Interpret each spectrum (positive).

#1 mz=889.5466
551.2300 = 27 = C32H31N4O5+ | 552.2305 = 4 | 579.2244 = 5 = C33H31N4O6+ | 610.2428 = 15 = C34H34N4O7+• | 611.2514 = 100 = C34H35N4O7+ | 612.2516 = 21 | 889.5544 = 10 = C54H73N4O7+ precursor
Identity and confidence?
Likely formula C54H72N4O7 ([M+H]+, ion C54H73N4O7+). Class: Tetrapyrroles and derivatives. Estimated probability 0.92. It comes off at 19.4 min.

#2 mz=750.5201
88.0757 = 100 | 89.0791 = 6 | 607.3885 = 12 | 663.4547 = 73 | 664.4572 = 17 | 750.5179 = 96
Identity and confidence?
No annotation. It comes off at 19.5 min.

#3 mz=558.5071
95.0835 = 4 | 211.2026 = 6 | 285.2427 = 96 = C17H33O3+ | 286.2454 = 13 | 313.2733 = 100 = C19H37O3+ | 314.2784 = 6 | 523.4720 = 61 = C33H63O4+ (H2O + NH3 lost) | 524.4750 = 10 | 541.4067 = 10
Identity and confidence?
Lipid: DG 14:0_16:0 (C33H64O5, [M+NH4]+). The spectrum gives chain length, not branching or attachment site. It comes off at 19.5 min.

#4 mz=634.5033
111.1165 = 11 = C8H15+ | 149.0234 = 37 = C8H5O3+ | 167.0340 = 8 = C8H7O4+ | 211.2057 = 11 = C14H27O+ | 339.3255 = 100 = C22H43O2+ | 340.3289 = 13 | 389.2681 = 7 = C24H37O4+
Best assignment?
Likely formula C38H64O6 ([M+NH4]+, ion C38H68NO6+). Estimated probability 0.95. It comes off at 19.6 min.

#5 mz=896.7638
79.0526 = 5 | 81.0683 = 5 | 95.0845 = 9 | 107.0839 = 4 | 109.1013 = 5 = C8H13+ | 121.1010 = 16 | 133.1057 = 5 | 135.1171 = 16 | 149.1292 = 7 | 175.1419 = 6 | 259.2028 = 5 | 261.2219 = 36 = C18H29O+ | 263.2380 = 11 = C18H31O+ | 265.2520 = 12 = C18H33O+ | 319.2701 = 5 | 337.2782 = 9 | 339.2916 = 15 = C24H37N+• | 597.4866 = 94 = C39H65O4+ | 598.4924 = 20 | 599.5049 = 87 = C39H67O4+ | 600.5095 = 21 | 601.5187 = 100 = C39H69O4+ | 602.5206 = 18 | 879.7471 = 19 = C57H99O6+ (NH3 lost) | 880.7419 = 6 = C56H98NO6+ (CH4 lost) | 896.7705 = 48 = C57H102NO6+ precursor
Annotation?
Likely formula C57H98O6 ([M+NH4]+, ion C57H102NO6+). Estimated probability 0.97. It comes off at 19.7 min.

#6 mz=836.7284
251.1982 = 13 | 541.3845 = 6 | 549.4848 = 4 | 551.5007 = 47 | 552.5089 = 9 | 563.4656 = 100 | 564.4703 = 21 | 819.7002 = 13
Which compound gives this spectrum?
No confident match or formula. It comes off at 19.7 min.

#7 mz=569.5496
83.0854 = 14 = C6H11+ | 85.0736 = 5 | 85.0994 = 7 | 95.0871 = 8 | 97.1022 = 24 | 107.0842 = 6 | 109.1010 = 25 = C8H13+ | 111.1161 = 25 = C8H15+ | 115.0772 = 9 | 121.1009 = 9 | 123.1152 = 7 | 125.0967 = 9 = C8H13O+ | 125.1343 = 10 | 129.0900 = 7 = C7H13O2+ | 135.1159 = 13 | 149.1307 = 7 | 153.1299 = 10 | 153.1613 = 5 | 157.1247 = 7 | 161.1306 = 5 | 163.1457 = 11 | 167.1433 = 9 = C11H19O+ | 167.1780 = 7 | 171.1387 = 6 = C10H19O2+ | 191.1798 = 47 = C14H23+ | 192.1827 = 6 | 209.1896 = 100 = C14H25O+ | 209.2277 = 6 | 227.1987 = 96 | 228.2033 = 9 | 325.3453 = 12 = C22H45O+ | 343.3520 = 15 | 550.5414 = 15 | 551.5396 = 41 = C36H71O3+ (H2O lost) | 552.5450 = 6 | 569.5477 = 9 = C36H73O4+ precursor
What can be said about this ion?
Ion formula C36H73O4+; adduct and structure open. Estimated probability 0.97. It comes off at 19.9 min.

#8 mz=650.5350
81.0700 = 7 = C6H9+ | 121.1021 = 8 | 135.1175 = 7 | 159.1186 = 5 | 163.1451 = 5 | 239.2433 = 5 | 243.2113 = 6 = C18H27+ | 261.2213 = 44 = C18H29O+ | 262.2242 = 7 | 355.2819 = 63 | 356.2856 = 6 | 377.2686 = 100 = C23H37O4+ | 378.2759 = 11 = C23H38O4+• | 573.4879 = 20 = C37H65O4+ (C2H7NO2 lost) | 574.4843 = 5 = C36H64NO4+ (C3H8O2 lost) | 650.5391 = 10 = C39H72NO6+ precursor
Which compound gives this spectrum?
Likely formula C39H68O6 ([M+NH4]+, ion C39H72NO6+). Class: Glycerolipids. Estimated probability 0.97. It comes off at 19.9 min.

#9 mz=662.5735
81.0746 = 7 | 83.0876 = 7 | 95.0849 = 13 = C7H11+ | 97.1017 = 5 = C7H13+ | 107.0855 = 7 = C8H11+ | 109.1012 = 12 = C8H13+ | 121.1017 = 14 | 123.1200 = 5 | 133.0989 = 7 | 135.1177 = 12 | 137.1336 = 6 | 149.1320 = 8 | 159.1163 = 6 | 161.1316 = 6 | 165.0906 = 100 = C10H13O2+ | 166.0920 = 9 | 175.1465 = 6 | 191.1125 = 7 | 205.1214 = 27 = C13H17O2+ | 261.2167 = 13 | 263.2406 = 7 | 335.2596 = 24 = C24H33N+• | 336.2581 = 5 | 337.2724 = 97 = C21H37O3+ | 338.2746 = 14 | 339.2864 = 6 | 365.3042 = 74 = C23H41O3+ | 365.3532 = 6 | 366.3096 = 14 | 367.3216 = 32 = C23H43O3+ | 427.3572 = 13 | 627.5319 = 97 = C41H71O4+ (H2O + NH3 lost) | 628.5382 = 24 | 644.5900 = 5 | 645.5370 = 22 | 646.5483 = 6
Identity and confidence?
Ion formula C41H76NO5+; adduct and structure open. Estimated probability 1.00. It comes off at 19.9 min.

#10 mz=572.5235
95.0843 = 7 | 148.0384 = 32 | 299.2574 = 90 = C18H35O3+ | 300.2593 = 11 | 313.2729 = 100 = C19H37O3+ | 314.2762 = 10 | 327.2855 = 8 | 407.4220 = 69 | 408.4260 = 10 | 425.4344 = 6 = C28H57O2+ | 537.4843 = 52 | 538.4871 = 10 | 555.4209 = 11
Identity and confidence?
Fragments are those of a diacylglycerol. Mass fits DG 15:0_16:0, C34H66O5, as [M+NH4]+. Branching and the place of the chain on the backbone are not determined. It comes off at 19.9 min.

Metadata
Source given for the study: eudicotyledons
Instrument: Maxis II q-TOF
Study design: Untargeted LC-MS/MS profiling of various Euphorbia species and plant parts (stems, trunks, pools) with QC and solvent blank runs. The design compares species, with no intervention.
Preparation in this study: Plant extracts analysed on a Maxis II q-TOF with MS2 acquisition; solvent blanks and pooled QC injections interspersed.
Data set: Various plant parts
Tags: Euphorbia, LC-MS
Repository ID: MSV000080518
